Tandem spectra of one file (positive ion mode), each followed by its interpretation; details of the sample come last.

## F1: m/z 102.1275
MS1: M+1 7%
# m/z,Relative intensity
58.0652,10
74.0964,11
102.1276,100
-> Main product ions: 74.0964 C4H12N+, 58.0652 C3H8N+. C6H16N+; most likely C6H15N as [M+H]+. No structure assigned. Confidence 0.91. Eluted at 4.7 min. CE 50.
Structure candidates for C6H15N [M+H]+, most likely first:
Triethylamine, CCN(CC)CC, p=45%
something else, p=55%

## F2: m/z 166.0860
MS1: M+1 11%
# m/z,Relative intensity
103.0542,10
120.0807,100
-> Fragments: 120.0807 C8H10N+, 103.0542 C8H7+. Putatively Phenylalanine (C9H11NO2, [M+H]+): NC(Cc1ccccc1)C(=O)O. Belongs to Organic acids and derivatives > Carboxylic acids and derivatives. Eluted at 4.7 min. CE 50.

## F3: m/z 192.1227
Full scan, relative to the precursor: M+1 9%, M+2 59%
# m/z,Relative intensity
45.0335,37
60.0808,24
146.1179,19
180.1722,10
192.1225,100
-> Fragment formulas: 146.1179 C7H16NO2+, 60.0808 C3H10N+, 45.0335 C2H5O+. Composition C8H18NO4+; not identified further. Likely class: Carboxylic acids and derivatives. Confidence 0.98. Eluted at 4.8 min. CE 50.

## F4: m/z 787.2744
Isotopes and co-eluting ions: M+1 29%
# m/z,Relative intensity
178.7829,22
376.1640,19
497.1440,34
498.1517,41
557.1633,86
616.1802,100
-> No confident match or formula. Eluted at 4.8 min. CE 50.

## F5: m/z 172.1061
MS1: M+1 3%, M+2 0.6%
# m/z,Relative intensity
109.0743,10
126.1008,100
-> Not annotated. Eluted at 4.8 min. CE 50.

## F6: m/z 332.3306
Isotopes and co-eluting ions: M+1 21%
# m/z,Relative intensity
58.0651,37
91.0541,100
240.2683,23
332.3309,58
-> Benzyl-dimethyl-tetradecylammonium, CCCCCCCCCCCCCC[N+](C)(C)Cc1ccccc1 or a close isomer (C23H42N, [M]+). Likely class: Benzene and substituted derivatives. Confidence 0.97. Eluted at 4.8 min. CE 50.
Structure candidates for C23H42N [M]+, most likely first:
Benzyl-dimethyl-tetradecylammonium, CCCCCCCCCCCCCC[N+](C)(C)Cc1ccccc1, p=97%
something else, p=3%

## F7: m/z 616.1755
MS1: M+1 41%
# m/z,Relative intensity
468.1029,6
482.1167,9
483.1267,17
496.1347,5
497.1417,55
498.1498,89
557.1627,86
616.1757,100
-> Unassigned. Eluted at 4.8 min. CE 50.

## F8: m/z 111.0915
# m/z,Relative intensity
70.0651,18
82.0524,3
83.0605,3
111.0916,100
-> Fragment formulas: 83.0605 C4H7N2+, 70.0651 C4H8N+. Composition C6H11N2+; not identified further. Confidence 1.00. Eluted at 4.8 min. CE 50.

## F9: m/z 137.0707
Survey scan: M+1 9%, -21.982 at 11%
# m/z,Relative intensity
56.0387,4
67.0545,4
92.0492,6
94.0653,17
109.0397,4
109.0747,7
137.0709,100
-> Peaks explained: 109.0397 C5H5N2O+, 94.0653 C6H8N+, 92.0492 C6H6N+, 67.0545 C5H7+. Composition C7H9N2O+; not identified further. Confidence 1.00. Eluted at 4.8 min. CE 50.

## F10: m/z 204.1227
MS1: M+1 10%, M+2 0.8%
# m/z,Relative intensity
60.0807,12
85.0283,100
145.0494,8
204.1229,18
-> Fragments: 145.0494 C6H9O4+, 85.0283 C4H5O2+, 60.0807 C3H10N+. Composition C9H18NO4+; not identified further. Likely class: Carboxylic acids and derivatives. Confidence 1.00. Eluted at 4.8 min. CE 50.

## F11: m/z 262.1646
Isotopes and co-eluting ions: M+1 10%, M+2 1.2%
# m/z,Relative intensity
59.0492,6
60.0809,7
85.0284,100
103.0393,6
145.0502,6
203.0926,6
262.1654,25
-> acylcarnitine; CAR 5:0;O; C12H23NO5; [M+H]+. Only the carbons, unsaturation and extra oxygens of the chain are known. Eluted at 4.8 min. CE 50.

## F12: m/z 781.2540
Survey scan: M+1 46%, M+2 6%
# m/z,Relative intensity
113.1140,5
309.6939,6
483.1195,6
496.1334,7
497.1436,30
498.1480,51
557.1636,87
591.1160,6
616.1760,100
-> Unassigned. Eluted at 4.8 min. CE 50.

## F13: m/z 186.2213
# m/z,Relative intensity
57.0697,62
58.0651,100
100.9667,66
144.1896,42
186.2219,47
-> Composition C12H28N+; not identified further. Likely class: Organonitrogen compounds. Confidence 1.00. Eluted at 4.8 min. CE 50.

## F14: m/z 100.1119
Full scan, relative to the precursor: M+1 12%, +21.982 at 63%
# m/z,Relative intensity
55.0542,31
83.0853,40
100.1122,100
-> Main product ions: 83.0853 C6H11+, 55.0542 C4H7+. Composition C6H14N+; not identified further. Confidence 1.00. Eluted at 4.8 min. CE 50.

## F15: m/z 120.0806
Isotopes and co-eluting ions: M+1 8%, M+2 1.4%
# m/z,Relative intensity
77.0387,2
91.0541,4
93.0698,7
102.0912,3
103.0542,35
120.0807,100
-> Composition C8H10N+; not identified further. Possibly formed in the source. Confidence 1.00. Eluted at 4.8 min. CE 50.

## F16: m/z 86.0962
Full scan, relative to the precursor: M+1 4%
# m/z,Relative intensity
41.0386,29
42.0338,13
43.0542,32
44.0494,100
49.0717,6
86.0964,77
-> Fragment formulas: 44.0494 C2H6N+, 43.0542 C3H7+, 42.0338 C2H4N+, 41.0386 C3H5+. Composition C5H12N+; not identified further. Possibly formed in the source. Confidence 1.00. Eluted at 4.8 min. CE 50.

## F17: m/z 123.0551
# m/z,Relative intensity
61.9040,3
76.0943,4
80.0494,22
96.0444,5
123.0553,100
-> Fragment formulas: 96.0444 C5H6NO+, 80.0494 C5H6N+. C6H7N2O+; most likely C6H6N2O as [M+H]+. No structure assigned. Confidence 0.96. Eluted at 4.8 min. CE 50.
Structure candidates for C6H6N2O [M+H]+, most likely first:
Nicotinamide, NC(=O)c1cccnc1, p=30%
Isonicotinamide, NC(=O)c1ccncc1, p=30%
something else, p=40%

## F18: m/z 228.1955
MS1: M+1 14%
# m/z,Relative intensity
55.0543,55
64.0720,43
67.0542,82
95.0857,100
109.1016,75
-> Assigned ions: 109.1016 C8H13+, 95.0857 C7H11+, 67.0542 C5H7+. Composition C13H26NO2+; not identified further. Confidence 0.99. Eluted at 4.8 min. CE 50.

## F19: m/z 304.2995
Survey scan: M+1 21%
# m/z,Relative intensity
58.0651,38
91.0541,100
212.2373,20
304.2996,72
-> Neutral losses: C7H8 (toluene) to 212.2373. Marker ions: 91.0541 benzyl/tropylium, 58.0651 dimethyliminium. [M]+ of Benzododecinium (C21H38N); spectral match. CCCCCCCCCCCC[N+](C)(C)Cc1ccccc1 Chain, branch and double-bond positions are not determined. Eluted at 4.8 min. CE 50.

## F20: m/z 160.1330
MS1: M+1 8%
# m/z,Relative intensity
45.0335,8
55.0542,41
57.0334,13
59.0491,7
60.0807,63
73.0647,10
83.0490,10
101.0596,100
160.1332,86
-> Peaks explained: 101.0596 C5H9O2+, 60.0807 C3H10N+. Composition C8H18NO2+; not identified further. Confidence 1.00. Eluted at 4.8 min. CE 50.

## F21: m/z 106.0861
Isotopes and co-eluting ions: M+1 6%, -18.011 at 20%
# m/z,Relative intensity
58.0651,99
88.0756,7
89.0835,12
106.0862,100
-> Fragment formulas: 88.0756 C4H10NO+, 58.0651 C3H8N+. C4H12NO2+; most likely C4H11NO2 as [M+H]+. No structure assigned. Confidence 0.92. Eluted at 4.8 min. CE 50.
Structure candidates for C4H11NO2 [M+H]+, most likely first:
2-hydroxy-N,N-dimethylethanamine oxide, C[N+](C)([O-])CCO, p=49%
something else, p=51%

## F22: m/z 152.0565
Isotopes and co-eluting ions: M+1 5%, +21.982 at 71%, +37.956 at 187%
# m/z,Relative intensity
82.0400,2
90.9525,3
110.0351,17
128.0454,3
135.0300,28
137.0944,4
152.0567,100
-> Fragment formulas: 135.0300 C5H3N4O+, 110.0351 C4H4N3O+, 82.0400 C3H4N3+. Composition C5H6N5O+; not identified further. Likely class: Imidazopyrimidines. Confidence 1.00. Eluted at 4.8 min. CE 50.

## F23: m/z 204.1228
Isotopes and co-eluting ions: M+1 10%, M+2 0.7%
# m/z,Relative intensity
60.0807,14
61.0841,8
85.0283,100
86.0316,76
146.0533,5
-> Peaks explained: 85.0283 C4H5O2+, 60.0807 C3H10N+. Composition C9H18NO4+; not identified further. Likely class: Fatty Acyls. Confidence 1.00. Eluted at 4.8 min. CE 50.
Structure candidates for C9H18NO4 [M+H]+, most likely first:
Acetylcarnitine, CC(=O)OC(CC(=O)O)C[N+](C)(C)C, p=30%
something else, p=70%

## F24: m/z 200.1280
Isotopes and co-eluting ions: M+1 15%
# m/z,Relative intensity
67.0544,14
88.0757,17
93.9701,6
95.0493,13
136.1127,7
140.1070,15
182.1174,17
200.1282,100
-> Peaks explained: 182.1174 C10H16NO2+, 88.0757 C4H10NO+. Composition C10H18NO3+; not identified further. Confidence 1.00. Eluted at 4.8 min. CE 50.

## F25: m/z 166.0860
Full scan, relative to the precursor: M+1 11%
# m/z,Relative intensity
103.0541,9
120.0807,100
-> Losses: CH2O2 (formic acid (or H2O + CO)) to 120.0807. Diagnostic: 120.0807 phenylalanine immonium. Putatively Phenylalanine (C9H11NO2, [M+H]+): c1cccc(CC(N)C(=O)O)c1. (Organic acids and derivatives / Carboxylic acids and derivatives). Eluted at 4.8 min. CE 50.

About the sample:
Organism: Homo sapiens (uninfected)
MS platform: Thermo Orbitrap Exploris 240
Treatment: vehicle (DMSO)
Time: 8 h
Material: red blood cells
Health: uninfected
Sample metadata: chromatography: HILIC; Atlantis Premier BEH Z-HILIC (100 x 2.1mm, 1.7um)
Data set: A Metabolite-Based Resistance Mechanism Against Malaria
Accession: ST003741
